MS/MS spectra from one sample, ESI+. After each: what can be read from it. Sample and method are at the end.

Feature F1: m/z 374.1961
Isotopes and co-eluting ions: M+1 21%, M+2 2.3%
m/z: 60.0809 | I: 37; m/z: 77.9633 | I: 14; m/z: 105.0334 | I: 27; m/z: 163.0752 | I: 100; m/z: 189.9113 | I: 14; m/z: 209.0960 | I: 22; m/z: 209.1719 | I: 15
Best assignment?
The ion is C21H28NO5+. Confidence 0.98. tR 2.2 min.
Annotated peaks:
105.0334: C7H5O+
163.0752: C10H11O2+
209.0960: C15H13O+

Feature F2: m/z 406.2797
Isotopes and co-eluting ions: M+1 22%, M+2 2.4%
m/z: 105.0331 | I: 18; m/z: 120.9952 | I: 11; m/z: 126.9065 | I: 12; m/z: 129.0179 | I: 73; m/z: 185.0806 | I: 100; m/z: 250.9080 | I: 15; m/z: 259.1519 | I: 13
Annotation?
Ion C20H40NO7+, likely [M+NH4]+ of C20H36O7; structure open. Confidence 0.96. tR 2.1 min.
Chance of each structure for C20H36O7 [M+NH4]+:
CCCCCCOC(=O)C(O)(CC(=O)OCCCC)CC(=O)OCCCC: 28%
CCCCCCOC(=O)CC(O)(CC(=O)OCCCC)C(=O)OCCCC (in silico): 15%
tributyl 2-ethoxypropane-1,2,3-tricarboxylate, CCCCOC(=O)CC(CC(=O)OCCCC)(OCC)C(=O)OCCCC: 4%
none of these: 53%
Annotated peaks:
105.0331: C7H5O+
129.0179: C5H5O4+
185.0806: C9H13O4+

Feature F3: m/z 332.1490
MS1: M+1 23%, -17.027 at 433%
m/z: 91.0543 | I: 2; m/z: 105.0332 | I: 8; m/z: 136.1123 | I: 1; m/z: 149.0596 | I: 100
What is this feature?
[M+NH4]+ of C18H18O5: Diethylene glycol dibenzoate, O=C(OCCOCCOC(=O)c1ccccc1)c1ccccc1. Confidence 0.92. tR 2.0 min.
Chance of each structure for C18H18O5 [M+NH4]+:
Diethylene glycol dibenzoate, O=C(OCCOCCOC(=O)c1ccccc1)c1ccccc1: 92%
none of these: 8%
Annotated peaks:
105.0332: C7H5O+ benzoyl
149.0596: C9H9O2+ (piece *CCOC(=O)c1ccccc1)

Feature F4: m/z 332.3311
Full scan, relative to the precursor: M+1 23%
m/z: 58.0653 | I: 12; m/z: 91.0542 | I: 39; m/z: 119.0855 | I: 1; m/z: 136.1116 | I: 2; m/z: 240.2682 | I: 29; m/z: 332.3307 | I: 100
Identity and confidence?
The ion is C23H42N+. Confidence 1.00. tR 2.3 min.
Annotated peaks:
58.0653: C3H8N+
91.0542: C7H7+
136.1116: C9H14N+
240.2682: C16H34N+
332.3307: precursor

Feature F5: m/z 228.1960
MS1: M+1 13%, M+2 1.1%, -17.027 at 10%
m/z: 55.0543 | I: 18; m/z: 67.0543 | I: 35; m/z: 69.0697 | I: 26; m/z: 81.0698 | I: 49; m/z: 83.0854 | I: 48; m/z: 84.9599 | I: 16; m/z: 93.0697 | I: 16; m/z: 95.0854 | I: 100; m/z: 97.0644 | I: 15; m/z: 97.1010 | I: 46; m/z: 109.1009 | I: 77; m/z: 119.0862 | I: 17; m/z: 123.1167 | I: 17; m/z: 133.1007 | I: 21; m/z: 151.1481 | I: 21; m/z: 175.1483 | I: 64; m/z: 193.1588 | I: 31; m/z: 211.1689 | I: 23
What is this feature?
The ion is C13H26NO2+. Confidence 1.00. tR 2.7 min.
Annotated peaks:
55.0543: C4H7+
67.0543: C5H7+
69.0697: C5H9+
81.0698: C6H9+
83.0854: C6H11+
93.0697: C7H9+
95.0854: C7H11+
97.0644: C6H9O+
97.1010: C7H13+
109.1009: C8H13+
119.0862: C9H11+
123.1167: C9H15+
133.1007: C10H13+
151.1481: C11H19+
175.1483: C13H19+
193.1588: C13H21O+
211.1689: C13H23O2+

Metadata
Organism: Homo sapiens
Mass spectrometer: Thermo Q Exactive Orbitrap
Preparation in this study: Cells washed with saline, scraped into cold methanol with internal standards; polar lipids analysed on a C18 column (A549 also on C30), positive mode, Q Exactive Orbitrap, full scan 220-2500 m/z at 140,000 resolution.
Run details: method: reversed phase C30, positive mode; strain: A549; time: 24 hours; genotype: wild type; material: lung cancer cells
Study: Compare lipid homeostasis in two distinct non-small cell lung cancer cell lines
